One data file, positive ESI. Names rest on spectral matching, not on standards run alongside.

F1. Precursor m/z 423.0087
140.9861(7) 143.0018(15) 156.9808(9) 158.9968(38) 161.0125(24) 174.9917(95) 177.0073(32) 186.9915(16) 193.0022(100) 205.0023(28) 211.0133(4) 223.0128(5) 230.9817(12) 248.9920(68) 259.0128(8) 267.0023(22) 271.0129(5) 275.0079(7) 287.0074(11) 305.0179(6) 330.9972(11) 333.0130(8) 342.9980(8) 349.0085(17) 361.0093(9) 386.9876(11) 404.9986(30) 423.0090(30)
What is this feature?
Precursor ion composition C10H17O14P2+; no structure assigned. Eluted at 3.2 min.
Assigned peaks: 140.9861 C2H7O3P2+; 143.0018 C2H9O3P2+; 156.9808 C2H7O4P2+; 158.9968 C2H9O4P2+; 161.0125 C2H11O4P2+; 174.9917 C2H9O5P2+; 177.0073 C2H11O5P2+; 186.9915 C3H9O5P2+; 193.0022 C2H11O6P2+; 205.0023 C3H11O6P2+; 211.0133 C2H13O7P2+; 223.0128 C3H13O7P2+; 230.9817 C4H9O7P2+; 248.9920 C4H11O8P2+; 259.0128 C6H13O7P2+; 267.0023 C4H13O9P2+; 271.0129 C7H13O7P2+; 275.0079 C6H13O8P2+; 287.0074 C7H13O8P2+; 305.0179 C7H15O9P2+; 330.9972 C8H13O10P2+ loss of C2H4O4; 333.0130 C8H15O10P2+ loss of C2H2O4; 342.9980 C9H13O10P2+ loss of CH4O4; 349.0085 C8H15O11P2+ loss of C2H2O3; 361.0093 C9H15O11P2+ loss of CH2O3; 386.9876 C10H13O12P2+ loss of 2 H2O; 404.9986 C10H15O13P2+ loss of H2O; 423.0090 precursor

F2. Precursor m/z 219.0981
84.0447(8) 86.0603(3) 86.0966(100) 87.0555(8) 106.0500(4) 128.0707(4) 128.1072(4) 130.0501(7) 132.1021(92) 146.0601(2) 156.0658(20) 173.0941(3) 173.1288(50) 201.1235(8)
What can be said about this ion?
C8H15N2O5+; most likely C8H14N2O5 as [M+H]+. No structure assigned. Likely class: Carboxylic acids and derivatives. Eluted at 2.8 min.
Assigned peaks: 84.0447 C4H6NO+; 86.0966 C5H12N+; 87.0555 C3H7N2O+; 128.0707 C6H10NO2+ loss of C2H5NO3; 128.1072 C7H14NO+ loss of CHNO4; 130.0501 C5H8NO3+ loss of C3H7NO2; 132.1021 C6H14NO2+ loss of C2HNO3; 156.0658 C7H10NO3+ loss of CH5NO2

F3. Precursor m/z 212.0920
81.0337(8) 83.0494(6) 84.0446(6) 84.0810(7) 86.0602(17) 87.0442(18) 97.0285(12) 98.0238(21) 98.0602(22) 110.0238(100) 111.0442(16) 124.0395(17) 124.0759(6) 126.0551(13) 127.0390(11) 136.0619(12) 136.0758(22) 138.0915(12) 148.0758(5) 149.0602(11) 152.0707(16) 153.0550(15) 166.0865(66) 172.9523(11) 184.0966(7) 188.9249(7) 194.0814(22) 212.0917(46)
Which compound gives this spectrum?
Composition C10H14NO4+; not identified further. Eluted at 3.2 min.
Assigned peaks: 81.0337 C5H5O+; 83.0494 C5H7O+; 84.0446 C4H6NO+; 84.0810 C5H10N+; 86.0602 C4H8NO+; 87.0442 C4H7O2+; 97.0285 C5H5O2+; 98.0238 C4H4NO2+; 98.0602 C5H8NO+; 110.0238 C5H4NO2+; 111.0442 C6H7O2+; 124.0395 C6H6NO2+ loss of C4H8O2; 124.0759 C7H10NO+ loss of C3H4O3; 126.0551 C6H8NO2+ loss of C4H6O2; 127.0390 C6H7O3+ loss of C4H7NO; 136.0758 C8H10NO+ loss of C2H4O3; 138.0915 C8H12NO+ loss of C2H2O3; 148.0758 C9H10NO+ loss of CH2O2 + H2O; 149.0602 C9H9O2+ loss of CH5NO2; 152.0707 C8H10NO2+ loss of C2H4O2; 153.0550 C8H9O3+ loss of C2H5NO; 166.0865 C9H12NO2+ loss of CH2O2; 184.0966 C9H14NO3+ loss of CO; 194.0814 C10H12NO3+ loss of H2O; 212.0917 precursor

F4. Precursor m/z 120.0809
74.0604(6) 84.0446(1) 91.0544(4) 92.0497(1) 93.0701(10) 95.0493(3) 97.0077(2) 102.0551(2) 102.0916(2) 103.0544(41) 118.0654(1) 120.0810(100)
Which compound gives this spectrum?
Composition C8H10N+; not identified further. Eluted at 2.8 min.
Assigned peaks: 91.0544 C7H7+ loss of CH3N; 93.0701 C7H9+ loss of HCN; 103.0544 C8H7+ loss of NH3; 120.0810 precursor

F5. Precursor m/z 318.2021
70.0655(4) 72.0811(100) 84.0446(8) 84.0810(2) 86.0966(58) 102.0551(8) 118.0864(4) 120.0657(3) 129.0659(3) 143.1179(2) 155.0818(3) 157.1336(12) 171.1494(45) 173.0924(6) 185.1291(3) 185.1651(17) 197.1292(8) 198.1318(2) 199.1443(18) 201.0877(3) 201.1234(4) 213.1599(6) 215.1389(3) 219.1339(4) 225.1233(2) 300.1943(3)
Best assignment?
C14H28N3O5+; most likely C14H27N3O5 as [M+H]+. No structure assigned. Eluted at 3.0 min.
Assigned peaks: 72.0811 C4H10N+; 84.0446 C4H6NO+; 86.0966 C5H12N+; 102.0551 C4H8NO2+; 157.1336 C8H17N2O+; 171.1494 C9H19N2O+; 173.0924 C7H13N2O3+; 185.1651 C10H21N2O+; 197.1292 C10H17N2O2+; 199.1443 C10H19N2O2+; 201.1234 C9H17N2O3+; 213.1599 C11H21N2O2+

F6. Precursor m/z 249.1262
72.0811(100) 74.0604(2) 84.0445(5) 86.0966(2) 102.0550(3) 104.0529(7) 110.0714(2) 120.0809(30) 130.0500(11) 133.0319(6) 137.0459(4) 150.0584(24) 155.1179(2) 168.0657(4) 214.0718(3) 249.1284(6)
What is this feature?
C10H21N2O3S+; most likely C10H20N2O3S as [M+H]+. No structure assigned. Likely class: Carboxylic acids and derivatives. Eluted at 2.9 min.
Assigned peaks: 72.0811 C4H10N+; 84.0445 C4H6NO+; 104.0529 C4H10NS+; 120.0809 C8H10N+; 130.0500 C5H8NO3+; 133.0319 C5H9O2S+; 150.0584 C5H12NO2S+ loss of C5H9NO; 249.1284 precursor

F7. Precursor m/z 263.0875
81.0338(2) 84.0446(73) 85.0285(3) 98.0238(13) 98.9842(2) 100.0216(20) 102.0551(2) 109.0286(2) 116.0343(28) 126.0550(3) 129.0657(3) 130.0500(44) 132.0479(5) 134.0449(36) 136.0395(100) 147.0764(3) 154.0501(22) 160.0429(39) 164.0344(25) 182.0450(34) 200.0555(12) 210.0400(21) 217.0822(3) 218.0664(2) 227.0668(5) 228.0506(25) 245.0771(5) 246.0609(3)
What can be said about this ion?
C9H15N2O7+; most likely C9H14N2O7 as [M+H]+. No structure assigned. Likely class: Carboxylic acids and derivatives. Eluted at 2.9 min.
Chance of each structure for C9H14N2O7 [M+H]+: NC(=O)CCC(NC(=O)C(O)CC(=O)O)C(=O)O (in silico) (0.16); NC(CCC(=O)O)C(=O)NC(CC(=O)O)C(=O)O (0.07); not listed (0.77)
Assigned peaks: 84.0446 C4H6NO+; 98.0238 C4H4NO2+; 116.0343 C4H6NO3+; 130.0500 C5H8NO3+; 134.0449 C4H8NO4+; 136.0395 C7H6NO2+; 154.0501 C7H8NO3+; 164.0344 C8H6NO3+ loss of CH9NO4; 182.0450 C8H8NO4+ loss of CH7NO3; 200.0555 C8H10NO5+ loss of CH5NO2; 210.0400 C9H8NO5+ loss of 2 H2O + NH3; 227.0668 C9H11N2O5+ loss of 2 H2O; 228.0506 C9H10NO6+ loss of H2O + NH3; 245.0771 C9H13N2O6+ loss of H2O

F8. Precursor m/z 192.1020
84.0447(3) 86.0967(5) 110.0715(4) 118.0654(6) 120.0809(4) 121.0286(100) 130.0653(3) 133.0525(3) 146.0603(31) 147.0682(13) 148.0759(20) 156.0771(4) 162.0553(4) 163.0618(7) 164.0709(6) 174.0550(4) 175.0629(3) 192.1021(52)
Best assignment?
Composition C11H14NO2+; not identified further. Eluted at 2.8 min.
Assigned peaks: 118.0654 C8H8N+ loss of C3H6O2; 120.0809 C8H10N+ loss of C3H4O2; 121.0286 C7H5O2+ loss of C4H9N; 146.0603 C9H8NO+ loss of C2H6O; 147.0682 C9H9NO+•; 148.0759 C9H10NO+ loss of C2H4O; 164.0709 C9H10NO2+ loss of C2H4; 192.1021 precursor

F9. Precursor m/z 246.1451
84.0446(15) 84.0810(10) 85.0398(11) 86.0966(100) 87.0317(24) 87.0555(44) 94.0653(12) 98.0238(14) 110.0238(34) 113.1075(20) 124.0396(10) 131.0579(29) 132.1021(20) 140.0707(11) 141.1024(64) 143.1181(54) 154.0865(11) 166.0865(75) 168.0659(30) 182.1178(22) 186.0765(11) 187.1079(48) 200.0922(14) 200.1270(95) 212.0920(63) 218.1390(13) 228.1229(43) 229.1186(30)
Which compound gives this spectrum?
C10H20N3O4+; most likely C10H19N3O4 as [M+H]+. No structure assigned. Likely class: Carboxylic acids and derivatives. Eluted at 2.8 min.
Assigned peaks: 84.0446 C4H6NO+; 84.0810 C5H10N+; 85.0398 C3H5N2O+; 86.0966 C5H12N+; 87.0555 C3H7N2O+; 94.0653 C6H8N+; 98.0238 C4H4NO2+; 110.0238 C5H4NO2+; 113.1075 C6H13N2+; 124.0396 C6H6NO2+; 132.1021 C6H14NO2+; 140.0707 C7H10NO2+; 141.1024 C7H13N2O+; 143.1181 C7H15N2O+; 154.0865 C8H12NO2+ loss of C2H8N2O2; 166.0865 C9H12NO2+ loss of CH8N2O2; 168.0659 C8H10NO3+ loss of C2H10N2O; 186.0765 C8H12NO4+ loss of C2H8N2; 187.1079 C8H15N2O3+ loss of C2H5NO; 200.0922 C9H14NO4+ loss of CH6N2; 229.1186 C10H17N2O4+ loss of NH3

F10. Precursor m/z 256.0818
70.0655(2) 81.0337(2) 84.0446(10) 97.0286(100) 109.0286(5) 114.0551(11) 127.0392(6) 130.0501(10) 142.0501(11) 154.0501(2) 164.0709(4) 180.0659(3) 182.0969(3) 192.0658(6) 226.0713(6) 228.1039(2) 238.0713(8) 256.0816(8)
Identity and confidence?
Composition C11H14NO6+; not identified further. Likely class: Carboxylic acids and derivatives. Eluted at 2.8 min.
Assigned peaks: 84.0446 C4H6NO+; 97.0286 C5H5O2+; 109.0286 C6H5O2+; 114.0551 C5H8NO2+; 127.0392 C6H7O3+; 130.0501 C5H8NO3+; 142.0501 C6H8NO3+; 192.0658 C10H10NO3+ loss of CH2O2 + H2O; 226.0713 C10H12NO5+ loss of CH2O; 238.0713 C11H12NO5+ loss of H2O; 256.0816 precursor

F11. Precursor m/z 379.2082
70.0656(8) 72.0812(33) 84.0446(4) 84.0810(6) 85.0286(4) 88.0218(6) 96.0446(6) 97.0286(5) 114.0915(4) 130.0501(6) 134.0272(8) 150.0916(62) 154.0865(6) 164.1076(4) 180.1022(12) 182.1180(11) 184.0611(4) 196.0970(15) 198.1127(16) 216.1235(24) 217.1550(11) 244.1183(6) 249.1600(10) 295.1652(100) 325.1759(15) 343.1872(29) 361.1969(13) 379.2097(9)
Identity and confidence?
C16H31N2O8+; most likely C16H30N2O8 as [M+H]+. No structure assigned. Eluted at 3.1 min.
Chance of each structure for C16H30N2O8 [M+H]+: CC(C)C(NC(=O)C(NCC(=O)C(O)C(O)C(O)CO)C(C)C)C(=O)O (in silico) (0.12); CC(C)C(NC(=O)C(NCC1(O)OC(CO)C(O)C1O)C(C)C)C(=O)O (in silico) (0.04); not listed (0.84)
Assigned peaks: 70.0656 C4H8N+; 72.0812 C4H10N+; 84.0446 C4H6NO+; 84.0810 C5H10N+; 85.0286 C4H5O2+; 96.0446 C5H6NO+; 97.0286 C5H5O2+; 114.0915 C6H12NO+; 130.0501 C5H8NO3+; 150.0916 C9H12NO+; 154.0865 C8H12NO2+; 164.1076 C10H14NO+; 180.1022 C10H14NO2+; 182.1180 C10H16NO2+; 196.0970 C10H14NO3+; 198.1127 C10H16NO3+; 216.1235 C10H18NO4+; 217.1550 C10H21N2O3+; 244.1183 C11H18NO5+; 249.1600 C14H21N2O2+; 295.1652 C15H23N2O4+ loss of CH8O4; 325.1759 C16H25N2O5+ loss of 3 H2O; 343.1872 C16H27N2O6+ loss of 2 H2O; 361.1969 C16H29N2O7+ loss of H2O; 379.2097 precursor

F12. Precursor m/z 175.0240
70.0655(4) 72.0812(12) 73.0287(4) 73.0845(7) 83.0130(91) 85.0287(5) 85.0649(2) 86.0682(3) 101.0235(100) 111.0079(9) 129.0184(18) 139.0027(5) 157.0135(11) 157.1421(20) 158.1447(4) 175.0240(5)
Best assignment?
Composition C6H7O6+; not identified further. Eluted at 3.2 min.
Assigned peaks: 73.0287 C3H5O2+; 83.0130 C4H3O2+ loss of C2H4O4; 85.0287 C4H5O2+ loss of C2H2O4; 101.0235 C4H5O3+ loss of C2H2O3; 111.0079 C5H3O3+ loss of CH2O2 + H2O; 129.0184 C5H5O4+ loss of CH2O2; 157.0135 C6H5O5+ loss of H2O; 175.0240 precursor

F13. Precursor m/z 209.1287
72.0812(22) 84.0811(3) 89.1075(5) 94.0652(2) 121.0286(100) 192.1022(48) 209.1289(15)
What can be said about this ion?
Composition C11H17N2O2+; not identified further. Likely class: Benzene and substituted derivatives. Eluted at 3.1 min.
Assigned peaks: 72.0812 C4H10N+; 89.1075 C4H13N2+; 121.0286 C7H5O2+ loss of C4H12N2; 192.1022 C11H14NO2+ loss of NH3; 209.1289 precursor

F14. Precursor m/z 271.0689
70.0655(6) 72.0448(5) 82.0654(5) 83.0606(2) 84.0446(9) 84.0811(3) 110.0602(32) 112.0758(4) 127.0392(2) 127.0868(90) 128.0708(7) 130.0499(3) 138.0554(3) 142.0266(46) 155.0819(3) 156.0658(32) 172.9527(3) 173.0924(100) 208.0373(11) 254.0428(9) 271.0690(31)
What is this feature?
Composition C7H16N2O7P+; not identified further. Likely class: Carboxylic acids and derivatives. Eluted at 3.1 min.
Assigned peaks: 70.0655 C4H8N+; 72.0448 C3H6NO+; 82.0654 C5H8N+; 84.0446 C4H6NO+; 110.0602 C6H8NO+; 112.0758 C6H10NO+; 127.0868 C6H11N2O+; 128.0708 C6H10NO2+; 142.0266 C2H9NO4P+; 173.0924 C7H13N2O3+ loss of H3PO4; 208.0373 C6H11NO5P+ loss of CH5NO2; 254.0428 C7H13NO7P+ loss of NH3; 271.0690 precursor

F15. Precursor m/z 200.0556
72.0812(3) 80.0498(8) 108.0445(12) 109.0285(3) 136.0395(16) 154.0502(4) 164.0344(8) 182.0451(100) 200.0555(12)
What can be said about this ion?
C8H10NO5+; most likely C8H9NO5 as [M+H]+. No structure assigned. Eluted at 2.8 min.
Chance of each structure for C8H9NO5 [M+H]+: 3-hydroxy-4,5-bis(hydroxymethyl)pyridine-2-carboxylic acid, O=C(O)c1ncc(CO)c(CO)c1O (0.14); not listed (0.86)
Assigned peaks: 80.0498 C5H6N+; 108.0445 C6H6NO+ loss of C2H4O4; 136.0395 C7H6NO2+ loss of CH2O2 + H2O; 154.0502 C7H8NO3+ loss of CH2O2; 164.0344 C8H6NO3+ loss of 2 H2O; 182.0451 C8H8NO4+ loss of H2O; 200.0555 precursor

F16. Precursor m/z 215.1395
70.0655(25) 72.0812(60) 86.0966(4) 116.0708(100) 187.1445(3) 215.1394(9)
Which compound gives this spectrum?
[M+H]+ of Valylproline (C10H18N2O3); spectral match. CC(C)C(N)C(=O)N1CCCC1C(=O)O. (Organic acids and derivatives > Carboxylic acids and derivatives). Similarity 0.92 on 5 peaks. Eluted at 3.1 min.
Assigned peaks: 70.0655 C4H8N+ pyrrolinium (proline/pyrrolidine immonium); 72.0812 C4H10N+ valine immonium; 86.0966 C5H12N+; 116.0708 C5H10NO2+ from *N1CCCC1C(=O)O; 215.1394 precursor

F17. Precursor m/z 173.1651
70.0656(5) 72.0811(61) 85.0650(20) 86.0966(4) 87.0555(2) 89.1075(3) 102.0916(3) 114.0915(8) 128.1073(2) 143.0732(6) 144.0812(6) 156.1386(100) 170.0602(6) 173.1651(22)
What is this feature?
C9H21N2O+; most likely C9H20N2O as [M+H]+. No structure assigned. Likely class: Carboximidic acids and derivatives. Eluted at 3.1 min.
Assigned peaks: 70.0656 C4H8N+; 72.0811 C4H10N+; 85.0650 C5H9O+ loss of C4H12N2; 114.0915 C6H12NO+ loss of C3H9N; 156.1386 C9H18NO+ loss of NH3; 173.1651 precursor

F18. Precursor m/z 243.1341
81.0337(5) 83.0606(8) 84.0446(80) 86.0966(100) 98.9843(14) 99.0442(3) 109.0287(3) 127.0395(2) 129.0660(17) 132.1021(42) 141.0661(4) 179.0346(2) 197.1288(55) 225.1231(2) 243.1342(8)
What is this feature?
Composition C11H19N2O4+; not identified further. Likely class: Carboxylic acids and derivatives. Eluted at 3.2 min.
Assigned peaks: 81.0337 C5H5O+; 83.0606 C4H7N2+; 84.0446 C4H6NO+; 86.0966 C5H12N+; 129.0660 C5H9N2O2+; 132.1021 C6H14NO2+; 197.1288 C10H17N2O2+ loss of CH2O2; 243.1342 precursor

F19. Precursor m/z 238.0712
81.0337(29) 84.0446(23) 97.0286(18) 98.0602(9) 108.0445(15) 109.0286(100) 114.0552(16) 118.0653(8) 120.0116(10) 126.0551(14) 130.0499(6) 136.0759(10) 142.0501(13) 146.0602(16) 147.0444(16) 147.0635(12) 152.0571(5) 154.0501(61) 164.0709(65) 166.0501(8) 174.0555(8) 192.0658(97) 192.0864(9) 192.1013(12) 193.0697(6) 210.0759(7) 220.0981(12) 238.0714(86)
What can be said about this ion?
Composition C11H12NO5+; not identified further. Likely class: Carboxylic acids and derivatives. Eluted at 2.8 min.
Assigned peaks: 81.0337 C5H5O+; 84.0446 C4H6NO+; 97.0286 C5H5O2+; 98.0602 C5H8NO+; 108.0445 C6H6NO+; 109.0286 C6H5O2+; 114.0552 C5H8NO2+; 118.0653 C8H8N+; 126.0551 C6H8NO2+; 130.0499 C5H8NO3+; 136.0759 C8H10NO+; 142.0501 C6H8NO3+ loss of C5H4O2; 146.0602 C9H8NO+ loss of C2H4O4; 147.0444 C9H7O2+ loss of C2H5NO3; 154.0501 C7H8NO3+ loss of C4H4O2; 164.0709 C9H10NO2+ loss of C2H2O3; 166.0501 C8H8NO3+ loss of C3H4O2; 174.0555 C10H8NO2+ loss of CH2O2 + H2O; 192.0658 C10H10NO3+ loss of CH2O2; 210.0759 C10H12NO4+ loss of CO; 238.0714 precursor

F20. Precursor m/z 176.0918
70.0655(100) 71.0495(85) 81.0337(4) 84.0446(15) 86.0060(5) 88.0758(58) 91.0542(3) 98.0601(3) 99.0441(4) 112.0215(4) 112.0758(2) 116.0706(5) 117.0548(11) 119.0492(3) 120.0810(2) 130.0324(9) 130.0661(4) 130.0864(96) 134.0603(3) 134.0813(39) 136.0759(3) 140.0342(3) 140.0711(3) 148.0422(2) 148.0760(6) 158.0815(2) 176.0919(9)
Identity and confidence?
C7H14NO4+; most likely C7H13NO4 as [M+H]+. No structure assigned. Eluted at 3.0 min.
Chance of each structure for C7H13NO4 [M+H]+: 5-acetamido-2-hydroxypentanoic acid, CC(=O)NCCCC(O)C(=O)O (0.11); 2-acetamido-5-hydroxypentanoic acid, CC(=O)NC(CCCO)C(=O)O (in silico) (0.07); not listed (0.82)
Assigned peaks: 70.0655 C4H8N+; 71.0495 C4H7O+; 81.0337 C5H5O+ loss of C2H9NO3; 84.0446 C4H6NO+ loss of C3H8O3; 88.0758 C4H10NO+ loss of C3H4O3; 99.0441 C5H7O2+ loss of C2H7NO2; 116.0706 C5H10NO2+ loss of C2H4O2; 117.0548 C5H9O3+ loss of C2H5NO; 130.0864 C6H12NO2+ loss of CH2O2; 134.0813 C5H12NO3+ loss of C2H2O; 176.0919 precursor

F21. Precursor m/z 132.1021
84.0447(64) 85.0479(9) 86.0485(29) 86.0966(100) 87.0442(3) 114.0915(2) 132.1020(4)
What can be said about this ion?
C6H14NO2+; most likely C6H13NO2 as [M+H]+. No structure assigned. Likely class: Carboxylic acids and derivatives. Eluted at 2.8 min.
Chance of each structure for C6H13NO2 [M+H]+: Leucine, CC(C)CC(N)C(=O)O (0.08); Isoleucine, CCC(C)C(N)C(=O)O (0.06); not listed (0.86)
Assigned peaks: 84.0447 C4H6NO+ loss of C2H8O; 86.0966 C5H12N+ loss of CH2O2; 132.1020 precursor

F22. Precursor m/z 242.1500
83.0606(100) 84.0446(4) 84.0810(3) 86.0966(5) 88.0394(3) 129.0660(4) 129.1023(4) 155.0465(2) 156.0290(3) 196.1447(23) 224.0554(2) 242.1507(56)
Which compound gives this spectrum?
C11H20N3O3+; most likely C11H19N3O3 as [M+H]+. No structure assigned. Likely class: Carboxylic acids and derivatives. Eluted at 3.0 min.
Chance of each structure for C11H19N3O3 [M+H]+: CCC(C)C(NC(=O)C1CCC(N)=N1)C(=O)O (in silico) (0.10); CC(C)CC(NC(=O)C1CCC(N)=N1)C(=O)O (in silico) (0.09); not listed (0.81)
Assigned peaks: 83.0606 C4H7N2+; 86.0966 C5H12N+; 129.1023 C6H13N2O+; 196.1447 C10H18N3O+ loss of CH2O2; 242.1507 precursor

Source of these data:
Sample origin: Solanum lycopersicum
MS platform: Q Exactive
This injection: method: Scherzo column, positive ESI, Q Exactive; material: Mesocarp; extract: methanol-water (1:1)
Project: Tomato Endophyte Positive Mode
MassIVE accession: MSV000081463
